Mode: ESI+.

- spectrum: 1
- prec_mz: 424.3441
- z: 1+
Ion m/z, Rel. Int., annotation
424.3435, 100, precursor
85.0289, 64, C4H5O2+
144.1030, 13, C7H14NO2+
343.1976, 9, 
216.9789, 6, 
371.2237, 5, 
109.0996, 5, 
163.0199, 5, 
184.0717, 5, 
93.0713, 4, 
86.0965, 4, C5H12N+
86.0320, 4, 
263.2374, 4, C18H31O+
198.9693, 4, 
345.2130, 4, 
95.0863, 4, C7H11+
313.2079, 3, 
331.2144, 3, 
END
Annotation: The ion is C25H46NO4+. Class: Fatty Acyls. Confidence 0.98. Eluted at 6.6 min.

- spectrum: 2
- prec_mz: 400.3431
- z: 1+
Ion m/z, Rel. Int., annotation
85.0290, 100, C4H5O2+
400.3430, 97, precursor
341.2690, 21, C20H37O4+
144.1029, 18, C7H14NO2+
283.2631, 13, C18H35O2+
239.2396, 9, 
337.2060, 8, 
86.0327, 5, 
163.0164, 4, 
342.2730, 4, 
331.2196, 3, 
95.0860, 3, 
338.2071, 3, 
311.1915, 3, 
86.0957, 3, 
319.1959, 3, 
184.0765, 3, 
343.2001, 3, 
END
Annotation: Lipid: CAR 16:0 (C23H45NO4, [M+H]+). Eluted at 6.8 min.

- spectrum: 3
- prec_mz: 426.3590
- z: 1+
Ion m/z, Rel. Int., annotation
426.3599, 100, precursor
85.0288, 64, C4H5O2+
144.1027, 10, C7H14NO2+
367.2862, 10, C22H39O4+
371.2253, 7, 
343.1946, 6, 
121.1027, 5, C9H13+
86.0308, 4, 
184.0728, 4, 
324.3261, 4, C21H42NO+
135.1177, 3, C10H15+
363.2235, 3, 
311.2255, 3, 
345.2095, 3, 
216.9805, 3, 
149.1358, 3, 
247.2391, 3, 
86.0966, 3, 
END
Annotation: Fragments are those of a acylcarnitine. Mass fits CAR 18:1, C25H47NO4, as [M+H]+. Eluted at 7.0 min.

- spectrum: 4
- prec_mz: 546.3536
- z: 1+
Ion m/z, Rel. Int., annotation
487.2800, 100, C23H45NaO7P+
104.1075, 40, C5H14NO+
488.2834, 26, 
341.3051, 22, C21H41O3+
546.3546, 20, precursor
146.9829, 17, C2H5NaO4P+
184.0736, 6, 
342.3088, 6, 
86.0971, 5, C5H12N+
489.2837, 4, 
461.2671, 3, 
506.3584, 3, 
443.2536, 3, 
105.1093, 2, 
543.8507, 2, 
477.2312, 2, 
END
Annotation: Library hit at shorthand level: LPC 18:0 | C26H54NO7P | [M+Na]+. Branching and the place of the chain on the backbone are not determined. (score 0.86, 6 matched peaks). Eluted at 7.1 min.

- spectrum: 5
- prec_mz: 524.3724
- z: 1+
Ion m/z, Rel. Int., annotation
184.0741, 100, C5H15NO4P+
104.1074, 24, C5H14NO+
524.3717, 23, precursor
341.3058, 7, C21H41O3+
185.0775, 6, 
125.0004, 5, C2H6O4P+
506.3604, 4, C26H53NO6P+
86.0968, 4, C5H12N+
258.1111, 3, 
END
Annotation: [M+H]+ of LPC 18:0, C26H54NO7P (rule-based lipid annotation). Eluted at 7.1 min.

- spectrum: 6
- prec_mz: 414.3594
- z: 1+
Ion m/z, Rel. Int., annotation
371.2646, 100, 
337.2069, 82, 
216.9785, 74, 
264.2698, 68, C18H34N+
198.9689, 68, 
362.2611, 64, 
85.0293, 57, C4H5O2+
414.3591, 57, precursor
345.2146, 43, 
371.7669, 41, 
363.2221, 41, 
184.0748, 38, 
258.0421, 37, 
163.0159, 34, 
362.7613, 33, 
180.9586, 33, 
380.2713, 30, 
86.0976, 26, C5H12N+
END
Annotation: Lipid: CAR 17:0 (C24H47NO4, [M+H]+). Eluted at 7.2 min.

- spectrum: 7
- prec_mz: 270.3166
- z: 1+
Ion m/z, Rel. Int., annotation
270.3158, 100, precursor
71.0861, 10, C5H11+
85.1018, 7, C6H13+
END
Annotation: The ion is C18H40N+. Class: Organonitrogen compounds. Confidence 1.00. Eluted at 7.4 min.

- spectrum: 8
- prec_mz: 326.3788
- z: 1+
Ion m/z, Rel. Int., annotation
326.3792, 100, precursor
186.2222, 19, C12H28N+
187.2261, 2, 
184.2079, 2, 
END
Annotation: [M]+ of C22H48N: Didecyl-dimethylammonium, CCCCCCCCCC[N+](C)(C)CCCCCCCCCC, or an isomer much like it. Confidence 0.96. Eluted at 7.4 min.
Structure candidates for C22H48N [M]+, most likely first: 0.96 Didecyl-dimethylammonium, CCCCCCCCCC[N+](C)(C)CCCCCCCCCC; 0.04 none of these

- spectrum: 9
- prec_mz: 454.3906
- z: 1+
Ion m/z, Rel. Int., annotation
454.3897, 100, precursor
85.0287, 48, C4H5O2+
144.1017, 13, C7H14NO2+
184.0734, 10, C9H12O4+•
413.2429, 8, 
289.1391, 7, 
172.9541, 6, 
303.1291, 5, 
293.2794, 5, 
371.7749, 5, 
371.2643, 4, 
END
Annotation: The ion is C27H52NO4+. Confidence 0.93. Eluted at 7.7 min.

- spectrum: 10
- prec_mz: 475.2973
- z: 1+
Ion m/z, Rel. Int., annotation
307.1098, 100, C16H20O4P+
363.1728, 90, C20H28O4P+
251.0477, 80, C12H12O4P+
364.1775, 17, 
308.1127, 12, 
419.2351, 9, C24H36O4P+
269.0539, 6, 
147.1155, 6, 
252.0531, 6, 
361.2075, 4, 
END
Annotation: Likely formula C28H43O4P ([M+H]+, ion C28H44O4P+). Confidence 0.90. Eluted at 7.9 min.
Structure candidates for C28H43O4P [M+H]+, most likely first: 0.30 bis(2,4-ditert-butylphenyl) hydrogen phosphate, CC(C)(C)c1ccc(OP(=O)(O)Oc2ccc(C(C)(C)C)cc2C(C)(C)C)c(C(C)(C)C)c1; 0.07 bis(2,6-ditert-butylphenyl) hydrogen phosphate, CC(C)(C)c1cccc(C(C)(C)C)c1OP(=O)(O)Oc1c(C(C)(C)C)cccc1C(C)(C)C; 0.04 CC(C)(C)CC(C)(C)c1ccc(OP(=O)(O)Oc2ccc(C(C)(C)CC(C)(C)C)cc2)cc1; 0.03 bis(3,5-ditert-butylphenyl) hydrogen phosphate, CC(C)(C)c1cc(OP(=O)(O)Oc2cc(C(C)(C)C)cc(C(C)(C)C)c2)cc(C(C)(C)C)c1; 0.56 none of these

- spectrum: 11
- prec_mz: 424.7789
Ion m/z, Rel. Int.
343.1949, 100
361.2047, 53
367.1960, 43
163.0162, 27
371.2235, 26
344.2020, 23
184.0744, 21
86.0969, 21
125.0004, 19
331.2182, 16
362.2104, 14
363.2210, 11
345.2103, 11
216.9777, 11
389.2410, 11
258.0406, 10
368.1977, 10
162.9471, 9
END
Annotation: Not annotated. Eluted at 7.9 min.

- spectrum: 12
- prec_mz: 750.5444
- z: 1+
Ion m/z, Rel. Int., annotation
184.0743, 100, C5H15NO4P+
361.2750, 46, C23H37O3+
362.2766, 14, 
609.5256, 14, C41H69O3+
387.2913, 11, C25H39O3+
390.2759, 11, C20H41NO4P+
185.0768, 9, 
146.9816, 8, 
704.4720, 8, 
747.5135, 8, 
203.1797, 7, C15H23+
694.5140, 6, 
610.5273, 6, 
385.2737, 5, 
164.0090, 5, 
120.9658, 5, 
129.0547, 5, C6H9O3+
133.1012, 4, C10H13+
END
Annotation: The ion is C43H77NO7P+. Confidence 0.99. Eluted at 8.3 min.

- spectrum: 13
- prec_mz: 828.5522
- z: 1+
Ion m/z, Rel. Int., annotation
828.5522, 100, precursor
645.4858, 89, 
184.0742, 88, 
769.4783, 75, C43H71NaO8P+
146.9823, 74, C2H5NaO4P+
649.5168, 42, 
646.4896, 42, 
770.4826, 36, 
773.5090, 35, C43H75NaO8P+
623.5042, 17, 
774.5123, 13, 
86.0966, 13, C5H12N+
650.5203, 13, 
647.4919, 11, 
771.4869, 11, 
627.5364, 8, 
624.5078, 8, 
164.9930, 6, C2H7NaO5P+
END
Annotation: The ion is C46H80NNaO8P+. Class: Glycerophospholipids. Confidence 0.98. Eluted at 8.4 min.

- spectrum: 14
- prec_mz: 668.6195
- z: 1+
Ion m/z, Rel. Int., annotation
283.2643, 100, C18H35O2+
311.2953, 94, C20H39O2+
668.6198, 49, precursor
312.2984, 24, 
284.2676, 19, 
END
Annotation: Ion formula probably C41H82NO5+. Eluted at 8.7 min.

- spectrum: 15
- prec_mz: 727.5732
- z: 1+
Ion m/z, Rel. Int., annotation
184.0741, 100, 
668.4984, 51, C36H72NNaO6P+
727.5735, 36, precursor
544.5072, 35, C34H67NNaO2+
146.9827, 33, C2H5NaO4P+
361.2757, 29, 
542.4924, 27, 
666.4849, 23, 
669.5005, 21, 
725.5569, 16, 
667.4841, 14, 
545.5125, 14, 
543.4939, 10, 
364.2614, 9, 
86.0963, 9, C5H12N+
339.2898, 8, 
362.2766, 7, 
669.4519, 6, 
END
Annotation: The ion is C39H81N2NaO6P+. Confidence 0.91. Eluted at 8.7 min.

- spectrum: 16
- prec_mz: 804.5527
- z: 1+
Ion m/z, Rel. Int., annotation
184.0741, 100, C5H15NO4P+
804.5521, 24, precursor
621.4861, 23, 
146.9823, 18, 
745.4781, 17, 
622.4881, 10, 
746.4824, 9, C42H69NO8P+
185.0770, 5, 
599.5043, 5, C39H67O4+
86.0968, 4, 
623.4930, 3, 
747.4867, 3, 
600.5071, 2, 
END
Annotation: Lipid PC 38:7 (C46H78NO8P, [M+H]+); chains and positions are not fixed. Confidence 0.94. Eluted at 8.7 min.

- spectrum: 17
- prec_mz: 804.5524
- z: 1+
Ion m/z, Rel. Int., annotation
184.0740, 100, 
804.5532, 38, precursor
621.4860, 31, 
745.4782, 27, C41H71NaO8P+
146.9825, 22, C2H5NaO4P+
622.4896, 13, 
746.4819, 12, 
599.5045, 7, 
185.0777, 4, 
86.0972, 4, C5H12N+
623.4941, 4, 
747.4871, 4, 
313.2737, 3, 
600.5069, 3, 
END
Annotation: The ion is C44H80NNaO8P+. Class: Glycerophospholipids. Confidence 0.98. Eluted at 8.7 min.

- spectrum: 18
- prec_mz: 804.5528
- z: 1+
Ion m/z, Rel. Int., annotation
184.0742, 100, 
621.4866, 84, 
804.5528, 83, precursor
745.4795, 62, C41H71NaO8P+
146.9824, 59, C2H5NaO4P+
622.4904, 37, 
746.4830, 29, 
599.5042, 18, 
86.0967, 10, C5H12N+
313.2749, 8, C19H37O3+
623.4941, 8, 
600.5086, 8, 
747.4860, 7, 
489.2397, 5, C25H39NaO6P+
164.9926, 5, C2H7NaO5P+
185.0775, 4, 
END
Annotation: The ion is C44H80NNaO8P+. Confidence 0.98. Eluted at 8.9 min.

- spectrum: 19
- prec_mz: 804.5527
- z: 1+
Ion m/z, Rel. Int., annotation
804.5526, 100, precursor
621.4863, 96, 
184.0742, 95, 
745.4789, 72, C41H71NaO8P+
146.9824, 68, C2H5NaO4P+
622.4894, 42, 
746.4819, 36, 
599.5038, 21, 
86.0968, 13, C5H12N+
623.4934, 10, 
313.2749, 10, C19H37O3+
600.5079, 9, 
747.4858, 8, 
164.9930, 6, C2H7NaO5P+
489.2382, 5, C25H39NaO6P+
185.0771, 4, 
441.2393, 2, 
203.1801, 2, 
END
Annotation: The ion is C44H80NNaO8P+. Class: Glycerophospholipids. Confidence 0.98. Eluted at 8.9 min.

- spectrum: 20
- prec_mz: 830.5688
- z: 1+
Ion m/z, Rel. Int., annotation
830.5681, 100, precursor
146.9826, 96, C2H5NaO4P+
647.5020, 74, 
771.4948, 67, C43H73NaO8P+
649.5167, 56, 
773.5087, 48, C43H75NaO8P+
184.0740, 48, 
648.5054, 35, 
772.4987, 32, 
828.5529, 20, 
645.4854, 19, 
650.5207, 19, 
774.5147, 18, 
769.4791, 16, 
625.5190, 15, 
86.0970, 15, C5H12N+
627.5344, 11, 
646.4905, 9, 
END
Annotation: Lipid PC 38:5 (C46H82NO8P, [M+Na]+); chains and positions are not fixed. Confidence 0.94. Eluted at 8.9 min.

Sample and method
Source: Mus musculus
Instrument: impact
Preparation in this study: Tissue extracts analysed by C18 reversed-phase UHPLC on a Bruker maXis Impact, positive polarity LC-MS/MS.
Material: uterus
Method: C18 RP-UHPLC positive maXis Impact
Treatment: GBS colonization
